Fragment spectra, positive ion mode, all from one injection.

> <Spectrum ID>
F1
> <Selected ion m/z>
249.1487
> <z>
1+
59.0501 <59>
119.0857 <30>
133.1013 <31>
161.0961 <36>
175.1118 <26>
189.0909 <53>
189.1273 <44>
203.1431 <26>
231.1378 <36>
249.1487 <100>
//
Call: The ion is C15H21O3+. Confidence 1.00. Elutes at 556 s.
Fragment ions: m/z 249.1487 C15H21O3+ (precursor); m/z 231.1378 C15H19O2+ (H2O lost); m/z 203.1431 C14H19O+ (CH2O2 lost); m/z 189.1273 C13H17O+ (C2H4O2 lost); m/z 189.0909 C12H13O2+ (C3H8O lost); m/z 175.1118 C12H15O+ (C3H6O2 lost); m/z 161.0961 C11H13O+ (C4H8O2 lost); m/z 119.0857 C9H11+; m/z 59.0501 C3H7O+

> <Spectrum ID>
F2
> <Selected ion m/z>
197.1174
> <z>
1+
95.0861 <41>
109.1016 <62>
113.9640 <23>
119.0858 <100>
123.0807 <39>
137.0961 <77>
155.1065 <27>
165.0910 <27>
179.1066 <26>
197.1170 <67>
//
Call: The ion is C11H17O3+. Confidence 1.00. Elutes at 556 s.
Fragment ions: m/z 197.1170 C11H17O3+ (precursor); m/z 179.1066 C11H15O2+ (H2O lost); m/z 165.0910 C10H13O2+ (CH4O lost); m/z 155.1065 C9H15O2+ (C2H2O lost); m/z 137.0961 C9H13O+ (C2H4O2 lost); m/z 119.0858 C9H11+ (C2H6O3 lost); m/z 109.1016 C8H13+ (C3H4O3 lost); m/z 95.0861 C7H11+

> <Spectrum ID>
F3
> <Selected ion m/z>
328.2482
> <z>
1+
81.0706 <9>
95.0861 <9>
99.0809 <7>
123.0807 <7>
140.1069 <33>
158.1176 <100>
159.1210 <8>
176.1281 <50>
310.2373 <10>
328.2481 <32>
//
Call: [M+H]+ of C18H33NO4; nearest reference CC(C)CC1NC(=O)CCCCCCCC(C)OC(=O)CC1O, or a close isomer. Elutes at 557 s.
Fragment ions: m/z 328.2481 C18H34NO4+ (precursor); m/z 176.1281 C8H18NO3+; m/z 158.1176 C8H16NO2+; m/z 140.1069 C8H14NO+

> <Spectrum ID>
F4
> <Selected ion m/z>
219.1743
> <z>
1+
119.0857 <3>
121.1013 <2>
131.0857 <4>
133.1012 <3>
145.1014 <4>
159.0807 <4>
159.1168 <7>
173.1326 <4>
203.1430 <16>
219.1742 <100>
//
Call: The ion is C15H23O+. Confidence 1.00. Elutes at 558 s.
Fragment ions: m/z 219.1742 C15H23O+ (precursor); m/z 203.1430 C14H19O+ (CH4 lost); m/z 173.1326 C13H17+ (C2H6O lost); m/z 159.1168 C12H15+ (C3H8O lost); m/z 145.1014 C11H13+ (C4H10O lost); m/z 131.0857 C10H11+ (C5H12O lost); m/z 119.0857 C9H11+

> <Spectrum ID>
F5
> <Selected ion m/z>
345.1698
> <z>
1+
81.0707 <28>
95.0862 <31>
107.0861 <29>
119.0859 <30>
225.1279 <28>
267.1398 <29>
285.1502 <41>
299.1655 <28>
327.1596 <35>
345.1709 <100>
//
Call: The ion is C20H25O5+. Confidence 1.00. Elutes at 559 s.
Fragment ions: m/z 345.1709 C20H25O5+ (precursor); m/z 327.1596 C20H23O4+ (H2O lost); m/z 299.1655 C19H23O3+ (CH2O2 lost); m/z 285.1502 C18H21O3+ (C2H4O2 lost); m/z 225.1279 C16H17O+; m/z 119.0859 C9H11+; m/z 107.0861 C8H11+; m/z 95.0862 C7H11+; m/z 81.0707 C6H9+

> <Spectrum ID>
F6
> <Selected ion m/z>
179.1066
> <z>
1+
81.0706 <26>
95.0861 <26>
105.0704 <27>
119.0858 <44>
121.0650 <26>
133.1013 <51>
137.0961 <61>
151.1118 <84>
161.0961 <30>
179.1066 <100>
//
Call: The ion is C11H15O2+. Confidence 1.00. Elutes at 560 s.
Fragment ions: m/z 179.1066 C11H15O2+ (precursor); m/z 161.0961 C11H13O+ (H2O lost); m/z 151.1118 C10H15O+ (CO lost); m/z 137.0961 C9H13O+ (C2H2O lost); m/z 121.0650 C8H9O+ (C3H6O lost); m/z 119.0858 C9H11+ (C2H4O2 lost); m/z 105.0704 C8H9+ (C3H6O2 lost); m/z 95.0861 C7H11+ (C4H4O2 lost); m/z 81.0706 C6H9+ (C5H6O2 lost)

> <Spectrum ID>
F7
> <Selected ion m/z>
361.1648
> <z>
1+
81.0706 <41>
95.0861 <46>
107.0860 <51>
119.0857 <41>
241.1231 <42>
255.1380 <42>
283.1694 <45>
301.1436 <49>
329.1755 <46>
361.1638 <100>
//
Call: The ion is C20H25O6+. Confidence 1.00. Elutes at 560 s.
Fragment ions: m/z 361.1638 C20H25O6+ (precursor); m/z 301.1436 C18H21O4+ (C2H4O2 lost); m/z 283.1694 C19H23O2+ (CH2O4 lost); m/z 255.1380 C17H19O2+; m/z 241.1231 C16H17O2+; m/z 119.0857 C9H11+; m/z 107.0860 C8H11+; m/z 95.0861 C7H11+; m/z 81.0706 C6H9+

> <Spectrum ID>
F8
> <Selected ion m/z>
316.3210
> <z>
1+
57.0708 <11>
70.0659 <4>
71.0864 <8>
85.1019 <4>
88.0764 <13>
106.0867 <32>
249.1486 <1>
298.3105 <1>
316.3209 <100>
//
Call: The ion is C19H42NO2+. Confidence 1.00. Elutes at 561 s.
Fragment ions: m/z 316.3209 C19H42NO2+ (precursor); m/z 85.1019 C6H13+; m/z 71.0864 C5H11+; m/z 57.0708 C4H9+

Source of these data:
Listed for the study as a whole: Synechococcus, environmental samples
Instrument: Q Exactive
Method: Pos mode, MS2
Title: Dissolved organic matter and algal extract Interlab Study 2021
Keywords: Marine water, Phytoplankton
MassIVE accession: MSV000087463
